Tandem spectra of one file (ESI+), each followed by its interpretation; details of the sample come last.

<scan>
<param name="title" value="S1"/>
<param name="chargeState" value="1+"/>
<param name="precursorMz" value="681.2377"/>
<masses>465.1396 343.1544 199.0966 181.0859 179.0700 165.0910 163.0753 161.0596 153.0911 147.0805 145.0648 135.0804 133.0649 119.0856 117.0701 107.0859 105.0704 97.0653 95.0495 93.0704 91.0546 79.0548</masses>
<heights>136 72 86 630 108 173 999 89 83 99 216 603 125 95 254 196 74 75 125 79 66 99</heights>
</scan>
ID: Ion formula C32H41O16+; adduct and structure open. It comes off at 4.7 min.
Peak formulas, by exact mass: 465.1396 C22H25O11+; 343.1544 C20H23O5+; 199.0966 C10H15O4+; 181.0859 C10H13O3+; 179.0700 C10H11O3+; 165.0910 C10H13O2+; 163.0753 C10H11O2+; 161.0596 C10H9O2+; 153.0911 C9H13O2+; 147.0805 C10H11O+; 145.0648 C10H9O+; 135.0804 C9H11O+; 133.0649 C9H9O+; 119.0856 C9H11+; 117.0701 C9H9+; 107.0859 C8H11+; 105.0704 C8H9+; 97.0653 C6H9O+; 95.0495 C6H7O+; 93.0704 C7H9+; 91.0546 C7H7+; 79.0548 C6H7+

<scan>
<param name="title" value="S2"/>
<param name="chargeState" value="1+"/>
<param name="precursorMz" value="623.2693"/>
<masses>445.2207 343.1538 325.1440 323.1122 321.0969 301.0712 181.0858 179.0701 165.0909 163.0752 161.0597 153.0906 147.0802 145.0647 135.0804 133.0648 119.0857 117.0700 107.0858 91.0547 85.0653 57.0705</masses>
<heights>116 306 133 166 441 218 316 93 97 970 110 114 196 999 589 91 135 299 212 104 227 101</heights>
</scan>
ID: Ion formula C31H43O13+; adduct and structure open. It comes off at 4.8 min.
Peak formulas, by exact mass: 325.1440 C20H21O4+; 321.0969 C16H17O7+; 301.0712 C16H13O6+; 181.0858 C10H13O3+; 179.0701 C10H11O3+; 165.0909 C10H13O2+; 163.0752 C10H11O2+; 161.0597 C10H9O2+; 153.0906 C9H13O2+; 147.0802 C10H11O+; 145.0647 C10H9O+; 135.0804 C9H11O+; 133.0648 C9H9O+; 119.0857 C9H11+; 117.0700 C9H9+; 107.0858 C8H11+; 91.0547 C7H7+; 85.0653 C5H9O+; 57.0705 C4H9+

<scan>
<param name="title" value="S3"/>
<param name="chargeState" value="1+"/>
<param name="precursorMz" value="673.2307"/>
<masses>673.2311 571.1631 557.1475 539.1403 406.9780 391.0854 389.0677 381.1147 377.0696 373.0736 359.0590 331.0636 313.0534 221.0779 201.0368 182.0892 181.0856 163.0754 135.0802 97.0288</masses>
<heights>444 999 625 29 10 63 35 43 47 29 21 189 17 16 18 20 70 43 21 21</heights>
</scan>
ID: Not annotated. It comes off at 4.9 min.

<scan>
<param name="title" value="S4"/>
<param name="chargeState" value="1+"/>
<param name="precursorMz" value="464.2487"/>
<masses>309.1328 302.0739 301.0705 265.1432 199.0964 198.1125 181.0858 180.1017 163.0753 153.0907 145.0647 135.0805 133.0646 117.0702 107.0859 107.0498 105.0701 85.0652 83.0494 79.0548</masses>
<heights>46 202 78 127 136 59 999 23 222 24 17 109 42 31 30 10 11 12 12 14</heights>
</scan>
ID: Likely formula C21H34O10 ([M+NH4]+, ion C21H38NO10+). Class: Prenol lipids. It comes off at 4.7 min.
Candidates for C21H34O10 [M+NH4]+, with the chance of each: CC(C)CC(=O)OC1OC=C(COC2OC(CO)CC(O)C2O)C2CC(O)C(CO)C12 (in silico), p=9%; CC(C)CC(=O)OC1OC=C(COC2CC(O)C(O)C(CO)O2)C2CC(O)C(CO)C12, p=5%; not listed, p=86%
Peak formulas, by exact mass: 199.0964 C10H15O4+; 198.1125 C10H16NO3+; 181.0858 C10H13O3+; 163.0753 C10H11O2+; 135.0805 C9H11O+; 133.0646 C9H9O+

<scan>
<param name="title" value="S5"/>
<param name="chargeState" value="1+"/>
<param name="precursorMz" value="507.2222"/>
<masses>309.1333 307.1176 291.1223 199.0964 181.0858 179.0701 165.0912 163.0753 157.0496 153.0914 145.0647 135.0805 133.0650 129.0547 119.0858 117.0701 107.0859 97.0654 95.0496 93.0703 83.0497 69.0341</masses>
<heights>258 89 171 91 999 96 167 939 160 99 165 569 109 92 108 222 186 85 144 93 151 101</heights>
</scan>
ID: Ion formula C26H35O10+; adduct and structure open. It comes off at 4.7 min.
Peak formulas, by exact mass: 309.1333 C16H21O6+; 307.1176 C16H19O6+; 199.0964 C10H15O4+; 181.0858 C10H13O3+; 179.0701 C10H11O3+; 165.0912 C10H13O2+; 163.0753 C10H11O2+; 157.0496 C7H9O4+; 153.0914 C9H13O2+; 145.0647 C10H9O+; 135.0805 C9H11O+; 133.0650 C9H9O+; 129.0547 C6H9O3+; 119.0858 C9H11+; 117.0701 C9H9+; 107.0859 C8H11+; 97.0654 C6H9O+; 95.0496 C6H7O+; 93.0703 C7H9+; 83.0497 C5H7O+; 69.0341 C4H5O+

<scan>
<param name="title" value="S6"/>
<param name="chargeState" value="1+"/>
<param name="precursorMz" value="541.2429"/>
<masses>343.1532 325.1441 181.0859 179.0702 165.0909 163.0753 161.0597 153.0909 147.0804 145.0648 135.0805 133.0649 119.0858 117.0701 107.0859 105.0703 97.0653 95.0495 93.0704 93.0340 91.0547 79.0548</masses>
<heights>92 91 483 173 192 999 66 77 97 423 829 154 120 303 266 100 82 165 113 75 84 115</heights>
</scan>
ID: Best ion formula, uncertain: C30H37O9+. It comes off at 4.7 min.
Peak formulas, by exact mass: 325.1441 C20H21O4+; 181.0859 C10H13O3+; 179.0702 C10H11O3+; 165.0909 C10H13O2+; 163.0753 C10H11O2+; 161.0597 C10H9O2+; 153.0909 C9H13O2+; 147.0804 C10H11O+; 145.0648 C10H9O+; 135.0805 C9H11O+; 133.0649 C9H9O+; 119.0858 C9H11+; 117.0701 C9H9+; 107.0859 C8H11+; 105.0703 C8H9+; 97.0653 C6H9O+; 95.0495 C6H7O+; 93.0704 C7H9+; 93.0340 C6H5O+; 91.0547 C7H7+; 79.0548 C6H7+

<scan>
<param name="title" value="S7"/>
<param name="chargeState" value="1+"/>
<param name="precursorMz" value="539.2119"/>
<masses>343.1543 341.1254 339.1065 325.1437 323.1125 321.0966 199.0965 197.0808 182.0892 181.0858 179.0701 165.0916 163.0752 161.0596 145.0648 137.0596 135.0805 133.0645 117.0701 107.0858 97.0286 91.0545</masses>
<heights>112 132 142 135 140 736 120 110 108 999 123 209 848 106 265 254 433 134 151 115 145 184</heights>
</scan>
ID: Ion formula C26H35O12+; adduct and structure open. It comes off at 4.8 min.
Peak formulas, by exact mass: 343.1543 C20H23O5+; 341.1254 C16H21O8+; 325.1437 C20H21O4+; 323.1125 C16H19O7+; 199.0965 C10H15O4+; 197.0808 C10H13O4+; 181.0858 C10H13O3+; 179.0701 C10H11O3+; 165.0916 C10H13O2+; 163.0752 C10H11O2+; 161.0596 C10H9O2+; 145.0648 C10H9O+; 137.0596 C8H9O2+; 135.0805 C9H11O+; 133.0645 C9H9O+; 117.0701 C9H9+; 107.0858 C8H11+; 97.0286 C5H5O2+; 91.0545 C7H7+

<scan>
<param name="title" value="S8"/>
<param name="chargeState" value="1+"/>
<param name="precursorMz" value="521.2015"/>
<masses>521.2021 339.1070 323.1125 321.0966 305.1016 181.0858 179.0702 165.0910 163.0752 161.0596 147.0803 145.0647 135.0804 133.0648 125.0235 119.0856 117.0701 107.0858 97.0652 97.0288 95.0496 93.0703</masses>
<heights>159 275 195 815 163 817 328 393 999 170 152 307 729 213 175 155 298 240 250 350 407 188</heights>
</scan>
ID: Ion formula C26H33O11+; adduct and structure open. It comes off at 4.8 min.
Peak formulas, by exact mass: 521.2021 C26H33O11+ (precursor); 323.1125 C16H19O7+; 181.0858 C10H13O3+; 179.0702 C10H11O3+; 165.0910 C10H13O2+; 163.0752 C10H11O2+; 161.0596 C10H9O2+; 147.0803 C10H11O+; 145.0647 C10H9O+; 135.0804 C9H11O+; 133.0648 C9H9O+; 125.0235 C6H5O3+; 119.0856 C9H11+; 117.0701 C9H9+; 107.0858 C8H11+; 97.0652 C6H9O+; 97.0288 C5H5O2+; 95.0496 C6H7O+; 93.0703 C7H9+

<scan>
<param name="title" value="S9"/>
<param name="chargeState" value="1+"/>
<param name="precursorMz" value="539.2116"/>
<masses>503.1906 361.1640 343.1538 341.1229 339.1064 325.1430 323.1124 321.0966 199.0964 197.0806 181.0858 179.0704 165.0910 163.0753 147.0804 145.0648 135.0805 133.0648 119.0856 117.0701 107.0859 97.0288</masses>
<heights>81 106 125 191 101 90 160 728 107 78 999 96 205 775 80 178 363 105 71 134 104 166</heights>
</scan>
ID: Ion formula C26H35O12+; adduct and structure open. It comes off at 4.8 min.
Peak formulas, by exact mass: 343.1538 C20H23O5+; 341.1229 C16H21O8+; 323.1124 C16H19O7+; 199.0964 C10H15O4+; 181.0858 C10H13O3+; 179.0704 C10H11O3+; 165.0910 C10H13O2+; 163.0753 C10H11O2+; 147.0804 C10H11O+; 145.0648 C10H9O+; 135.0805 C9H11O+; 133.0648 C9H9O+; 119.0856 C9H11+; 117.0701 C9H9+; 107.0859 C8H11+; 97.0288 C5H5O2+

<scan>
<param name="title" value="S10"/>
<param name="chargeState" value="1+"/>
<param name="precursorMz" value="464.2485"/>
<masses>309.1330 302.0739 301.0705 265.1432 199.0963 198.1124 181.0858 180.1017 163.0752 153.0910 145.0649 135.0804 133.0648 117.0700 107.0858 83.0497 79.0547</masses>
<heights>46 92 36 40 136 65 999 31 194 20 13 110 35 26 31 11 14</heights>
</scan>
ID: Likely formula C21H34O10 ([M+NH4]+, ion C21H38NO10+). It comes off at 4.7 min.
Candidates for C21H34O10 [M+NH4]+, with the chance of each: CC(C)CC(=O)OC1OC=C(COC2OC(CO)CC(O)C2O)C2CC(O)C(CO)C12 (in silico), p=9%; CC(C)CC(=O)OC1OC=C(COC2CC(O)C(O)C(CO)O2)C2CC(O)C(CO)C12, p=5%; not listed, p=86%
Peak formulas, by exact mass: 199.0963 C10H15O4+; 198.1124 C10H16NO3+; 181.0858 C10H13O3+; 163.0752 C10H11O2+; 135.0804 C9H11O+

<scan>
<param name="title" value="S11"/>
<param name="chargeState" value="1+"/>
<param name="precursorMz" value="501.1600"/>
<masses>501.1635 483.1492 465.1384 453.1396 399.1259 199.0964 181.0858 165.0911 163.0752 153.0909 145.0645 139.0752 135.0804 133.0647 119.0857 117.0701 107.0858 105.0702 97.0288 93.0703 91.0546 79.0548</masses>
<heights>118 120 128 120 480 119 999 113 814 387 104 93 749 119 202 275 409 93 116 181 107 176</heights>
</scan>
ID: Ion formula C22H29O13+; adduct and structure open. It comes off at 4.7 min.
Peak formulas, by exact mass: 501.1635 C22H29O13+ (precursor); 453.1396 C21H25O11+ loss of CH4O2; 199.0964 C10H15O4+; 181.0858 C10H13O3+; 165.0911 C10H13O2+; 163.0752 C10H11O2+; 153.0909 C9H13O2+; 145.0645 C10H9O+; 139.0752 C8H11O2+; 135.0804 C9H11O+; 133.0647 C9H9O+; 119.0857 C9H11+; 117.0701 C9H9+; 107.0858 C8H11+; 105.0702 C8H9+; 97.0288 C5H5O2+; 93.0703 C7H9+; 91.0546 C7H7+; 79.0548 C6H7+

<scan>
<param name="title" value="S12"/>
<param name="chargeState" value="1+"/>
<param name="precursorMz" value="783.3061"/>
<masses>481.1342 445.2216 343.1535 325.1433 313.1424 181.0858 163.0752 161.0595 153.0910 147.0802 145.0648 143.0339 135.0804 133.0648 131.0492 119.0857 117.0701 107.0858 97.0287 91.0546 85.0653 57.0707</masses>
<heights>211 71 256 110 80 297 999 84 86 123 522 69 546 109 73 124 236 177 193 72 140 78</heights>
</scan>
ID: Ion formula C37H51O18+; adduct and structure open. It comes off at 4.6 min.
Peak formulas, by exact mass: 481.1342 C22H25O12+; 325.1433 C20H21O4+; 181.0858 C10H13O3+; 163.0752 C10H11O2+; 161.0595 C10H9O2+; 153.0910 C9H13O2+; 147.0802 C10H11O+; 145.0648 C10H9O+; 143.0339 C6H7O4+; 135.0804 C9H11O+; 133.0648 C9H9O+; 131.0492 C9H7O+; 119.0857 C9H11+; 117.0701 C9H9+; 107.0858 C8H11+; 97.0287 C5H5O2+; 91.0546 C7H7+; 85.0653 C5H9O+; 57.0707 C4H9+

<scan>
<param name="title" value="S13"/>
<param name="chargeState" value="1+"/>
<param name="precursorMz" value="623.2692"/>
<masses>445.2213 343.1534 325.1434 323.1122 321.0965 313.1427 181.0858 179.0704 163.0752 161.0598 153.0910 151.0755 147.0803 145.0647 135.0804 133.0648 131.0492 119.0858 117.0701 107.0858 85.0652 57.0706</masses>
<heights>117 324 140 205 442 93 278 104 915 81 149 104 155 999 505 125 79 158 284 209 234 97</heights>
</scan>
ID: Ion formula C31H43O13+; adduct and structure open. Class: Prenol lipids. It comes off at 4.8 min.
Peak formulas, by exact mass: 325.1434 C20H21O4+; 181.0858 C10H13O3+; 179.0704 C10H11O3+; 163.0752 C10H11O2+; 161.0598 C10H9O2+; 153.0910 C9H13O2+; 151.0755 C9H11O2+; 147.0803 C10H11O+; 145.0647 C10H9O+; 135.0804 C9H11O+; 133.0648 C9H9O+; 131.0492 C9H7O+; 119.0858 C9H11+; 117.0701 C9H9+; 107.0858 C8H11+; 85.0652 C5H9O+; 57.0706 C4H9+

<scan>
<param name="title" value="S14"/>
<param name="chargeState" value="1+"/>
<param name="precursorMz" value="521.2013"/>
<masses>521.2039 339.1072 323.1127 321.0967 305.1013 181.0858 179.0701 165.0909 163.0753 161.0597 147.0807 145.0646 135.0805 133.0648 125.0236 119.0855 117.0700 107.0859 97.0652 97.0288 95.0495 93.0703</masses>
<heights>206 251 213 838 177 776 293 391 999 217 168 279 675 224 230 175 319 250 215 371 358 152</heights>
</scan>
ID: Ion formula C26H33O11+; adduct and structure open. It comes off at 4.8 min.
Peak formulas, by exact mass: 521.2039 C26H33O11+ (precursor); 323.1127 C16H19O7+; 321.0967 C16H17O7+; 181.0858 C10H13O3+; 179.0701 C10H11O3+; 165.0909 C10H13O2+; 163.0753 C10H11O2+; 161.0597 C10H9O2+; 147.0807 C10H11O+; 145.0646 C10H9O+; 135.0805 C9H11O+; 133.0648 C9H9O+; 125.0236 C6H5O3+; 119.0855 C9H11+; 117.0700 C9H9+; 107.0859 C8H11+; 97.0652 C6H9O+; 97.0288 C5H5O2+; 95.0495 C6H7O+; 93.0703 C7H9+

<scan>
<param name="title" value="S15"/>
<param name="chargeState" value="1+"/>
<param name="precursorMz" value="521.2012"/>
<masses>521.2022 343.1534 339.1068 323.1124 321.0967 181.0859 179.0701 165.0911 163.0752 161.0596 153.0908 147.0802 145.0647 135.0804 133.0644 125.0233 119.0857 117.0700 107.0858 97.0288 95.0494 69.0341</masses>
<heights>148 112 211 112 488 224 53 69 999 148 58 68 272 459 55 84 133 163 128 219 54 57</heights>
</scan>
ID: Ion formula C26H33O11+; adduct and structure open. It comes off at 4.8 min.
Peak formulas, by exact mass: 521.2022 C26H33O11+ (precursor); 323.1124 C16H19O7+; 181.0859 C10H13O3+; 179.0701 C10H11O3+; 165.0911 C10H13O2+; 163.0752 C10H11O2+; 161.0596 C10H9O2+; 153.0908 C9H13O2+; 147.0802 C10H11O+; 145.0647 C10H9O+; 135.0804 C9H11O+; 133.0644 C9H9O+; 125.0233 C6H5O3+; 119.0857 C9H11+; 117.0700 C9H9+; 107.0858 C8H11+; 97.0288 C5H5O2+; 95.0494 C6H7O+; 69.0341 C4H5O+

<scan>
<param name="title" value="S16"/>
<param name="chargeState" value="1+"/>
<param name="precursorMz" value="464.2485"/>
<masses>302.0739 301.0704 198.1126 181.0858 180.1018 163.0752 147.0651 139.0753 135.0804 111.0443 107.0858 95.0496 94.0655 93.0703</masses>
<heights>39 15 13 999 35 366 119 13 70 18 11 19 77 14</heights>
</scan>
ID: Likely formula C21H34O10 ([M+NH4]+, ion C21H38NO10+). Class: Prenol lipids. It comes off at 4.7 min.
Candidates for C21H34O10 [M+NH4]+, with the chance of each: CC(C)CC(=O)OC1OC=C(COC2OC(CO)CC(O)C2O)C2CC(O)C(CO)C12 (in silico), p=9%; CC(C)CC(=O)OC1OC=C(COC2CC(O)C(O)C(CO)O2)C2CC(O)C(CO)C12, p=5%; not listed, p=86%
Peak formulas, by exact mass: 181.0858 C10H13O3+; 163.0752 C10H11O2+; 147.0651 C6H11O4+; 135.0804 C9H11O+

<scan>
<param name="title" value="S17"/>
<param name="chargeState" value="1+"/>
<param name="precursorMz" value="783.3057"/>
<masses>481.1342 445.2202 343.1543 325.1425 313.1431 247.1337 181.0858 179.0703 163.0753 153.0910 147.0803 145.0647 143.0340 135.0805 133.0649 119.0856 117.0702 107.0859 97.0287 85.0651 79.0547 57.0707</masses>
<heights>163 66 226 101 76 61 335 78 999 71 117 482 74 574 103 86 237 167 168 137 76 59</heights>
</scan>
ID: Ion formula C37H51O18+; adduct and structure open. It comes off at 4.7 min.
Peak formulas, by exact mass: 481.1342 C22H25O12+; 343.1543 C20H23O5+; 247.1337 C15H19O3+; 181.0858 C10H13O3+; 179.0703 C10H11O3+; 163.0753 C10H11O2+; 153.0910 C9H13O2+; 147.0803 C10H11O+; 145.0647 C10H9O+; 143.0340 C6H7O4+; 135.0805 C9H11O+; 133.0649 C9H9O+; 119.0856 C9H11+; 117.0702 C9H9+; 107.0859 C8H11+; 97.0287 C5H5O2+; 85.0651 C5H9O+; 79.0547 C6H7+; 57.0707 C4H9+

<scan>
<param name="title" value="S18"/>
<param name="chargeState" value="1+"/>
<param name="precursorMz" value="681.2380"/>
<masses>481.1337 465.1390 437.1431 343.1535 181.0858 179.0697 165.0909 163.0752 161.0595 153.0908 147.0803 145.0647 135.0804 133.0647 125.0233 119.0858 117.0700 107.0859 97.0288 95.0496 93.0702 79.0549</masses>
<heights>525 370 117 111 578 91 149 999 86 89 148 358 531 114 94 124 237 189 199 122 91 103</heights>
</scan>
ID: Ion formula C32H41O16+; adduct and structure open. It comes off at 4.7 min.
Peak formulas, by exact mass: 465.1390 C22H25O11+; 181.0858 C10H13O3+; 165.0909 C10H13O2+; 163.0752 C10H11O2+; 161.0595 C10H9O2+; 153.0908 C9H13O2+; 147.0803 C10H11O+; 145.0647 C10H9O+; 135.0804 C9H11O+; 133.0647 C9H9O+; 125.0233 C6H5O3+; 119.0858 C9H11+; 117.0700 C9H9+; 107.0859 C8H11+; 97.0288 C5H5O2+; 95.0496 C6H7O+; 93.0702 C7H9+; 79.0549 C6H7+

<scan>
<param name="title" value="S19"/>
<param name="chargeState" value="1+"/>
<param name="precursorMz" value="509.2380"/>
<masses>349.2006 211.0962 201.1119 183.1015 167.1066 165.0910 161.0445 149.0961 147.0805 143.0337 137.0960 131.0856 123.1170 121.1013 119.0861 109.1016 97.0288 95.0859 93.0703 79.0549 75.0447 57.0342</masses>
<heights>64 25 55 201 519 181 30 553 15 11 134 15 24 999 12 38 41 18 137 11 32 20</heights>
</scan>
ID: Ion formula C26H37O10+; adduct and structure open. It comes off at 4.9 min.
Peak formulas, by exact mass: 201.1119 C10H17O4+; 183.1015 C10H15O3+; 167.1066 C10H15O2+; 165.0910 C10H13O2+; 149.0961 C10H13O+; 137.0960 C9H13O+; 121.1013 C9H13+; 97.0288 C5H5O2+; 93.0703 C7H9+

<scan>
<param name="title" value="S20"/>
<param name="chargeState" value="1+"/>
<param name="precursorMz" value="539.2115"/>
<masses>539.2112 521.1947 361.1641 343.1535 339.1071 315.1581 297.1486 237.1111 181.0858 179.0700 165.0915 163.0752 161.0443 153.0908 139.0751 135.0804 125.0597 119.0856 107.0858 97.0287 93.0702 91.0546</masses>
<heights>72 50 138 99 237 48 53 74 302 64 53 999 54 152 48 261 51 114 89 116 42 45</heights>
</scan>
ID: Ion formula C26H35O12+; adduct and structure open. It comes off at 4.8 min.
Peak formulas, by exact mass: 539.2112 C26H35O12+ (precursor); 297.1486 C19H21O3+; 181.0858 C10H13O3+; 179.0700 C10H11O3+; 165.0915 C10H13O2+; 163.0752 C10H11O2+; 161.0443 C6H9O5+; 153.0908 C9H13O2+; 139.0751 C8H11O2+; 135.0804 C9H11O+; 125.0597 C7H9O2+; 119.0856 C9H11+; 107.0858 C8H11+; 97.0287 C5H5O2+; 93.0702 C7H9+; 91.0546 C7H7+

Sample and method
Species: Valeriana officinalis
MS platform: Orbitrap Fusion
Setting: botanical garden, adult live plants
Material: leaf
Study: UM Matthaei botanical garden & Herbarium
